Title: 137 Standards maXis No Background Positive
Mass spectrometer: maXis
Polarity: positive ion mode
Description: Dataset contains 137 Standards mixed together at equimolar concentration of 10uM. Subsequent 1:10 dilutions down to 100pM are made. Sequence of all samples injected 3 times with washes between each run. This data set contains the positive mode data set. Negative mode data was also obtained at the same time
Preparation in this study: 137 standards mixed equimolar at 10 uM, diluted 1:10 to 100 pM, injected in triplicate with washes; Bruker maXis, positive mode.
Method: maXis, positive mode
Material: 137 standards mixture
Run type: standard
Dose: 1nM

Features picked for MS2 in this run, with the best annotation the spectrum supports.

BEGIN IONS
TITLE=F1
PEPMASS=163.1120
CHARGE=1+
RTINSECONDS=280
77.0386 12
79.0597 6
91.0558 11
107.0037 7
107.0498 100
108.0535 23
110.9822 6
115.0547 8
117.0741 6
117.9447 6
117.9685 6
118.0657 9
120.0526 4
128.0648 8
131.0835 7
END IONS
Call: Likely formula C11H14O ([M+H]+, ion C11H15O+).
Peaks:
- 77.0386: C6H5+ loss of C5H10O
- 107.0498: C7H7O+ loss of C4H8
- 115.0547: C9H7+ loss of C2H8O

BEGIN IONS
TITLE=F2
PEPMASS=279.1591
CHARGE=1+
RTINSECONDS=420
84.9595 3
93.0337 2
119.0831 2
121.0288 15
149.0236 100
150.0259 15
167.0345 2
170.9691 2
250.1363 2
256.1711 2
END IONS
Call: Likely formula C16H22O4 ([M+H]+, ion C16H23O4+). Likely class: Benzene and substituted derivatives.
Possible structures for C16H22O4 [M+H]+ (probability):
- Octyl hydrogen phthalate, CCCCCCCCOC(=O)c1ccccc1C(=O)O, p=0.10
- Diisobutyl phthalate, CC(C)COC(=O)c1ccccc1C(=O)OCC(C)C, p=0.07
- Dibutyl phthalate, CCCCOC(=O)c1ccccc1C(=O)OCCCC, p=0.05
- Butyl isobutyl phthalate, CCCCOC(=O)c1ccccc1C(=O)OCC(C)C, p=0.03
- none of these, p=0.75
Peaks:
- 121.0288: C7H5O2+
- 149.0236: C8H5O3+

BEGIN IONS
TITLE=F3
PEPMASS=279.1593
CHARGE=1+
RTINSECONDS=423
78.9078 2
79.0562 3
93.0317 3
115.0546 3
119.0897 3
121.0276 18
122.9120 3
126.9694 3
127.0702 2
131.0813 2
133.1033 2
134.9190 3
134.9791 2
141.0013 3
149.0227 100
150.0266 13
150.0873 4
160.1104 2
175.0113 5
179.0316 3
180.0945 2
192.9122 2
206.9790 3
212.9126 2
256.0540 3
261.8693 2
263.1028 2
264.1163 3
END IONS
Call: Likely formula C16H22O4 ([M+H]+, ion C16H23O4+). Likely class: Benzene and substituted derivatives.
Possible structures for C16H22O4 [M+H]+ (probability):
- Dibutyl phthalate, CCCCOC(=O)c1ccccc1C(=O)OCCCC, p=0.26
- Octyl hydrogen phthalate, CCCCCCCCOC(=O)c1ccccc1C(=O)O, p=0.13
- Diisobutyl phthalate, CC(C)COC(=O)c1ccccc1C(=O)OCC(C)C, p=0.06
- none of these, p=0.55
Peaks:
- 121.0276: C7H5O2+
- 149.0227: C8H5O3+

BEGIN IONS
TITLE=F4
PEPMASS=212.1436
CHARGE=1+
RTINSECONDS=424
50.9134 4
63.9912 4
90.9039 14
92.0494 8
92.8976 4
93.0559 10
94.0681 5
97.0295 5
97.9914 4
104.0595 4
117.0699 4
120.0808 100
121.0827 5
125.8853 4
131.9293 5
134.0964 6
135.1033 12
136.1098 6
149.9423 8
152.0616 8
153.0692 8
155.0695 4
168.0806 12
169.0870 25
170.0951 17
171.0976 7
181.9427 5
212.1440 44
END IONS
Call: Likely formula C15H17N ([M+H]+, ion C15H18N+).
Possible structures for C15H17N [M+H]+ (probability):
- N-phenyl-4-propan-2-ylaniline, CC(C)c1ccc(Nc2ccccc2)cc1, p=0.21
- none of these, p=0.79
Peaks:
- 92.0494: C6H6N+
- 117.0699: C9H9+ loss of C6H9N
- 120.0808: C8H10N+ loss of C7H8
- 134.0964: C9H12N+ loss of C6H6
- 135.1033: C9H13N+•
- 153.0692: C12H9+ loss of C3H9N
- 168.0806: C12H10N+ loss of C3H8
- 170.0951: C12H12N+ loss of C3H6
- 212.1440: C15H18N+ (precursor)
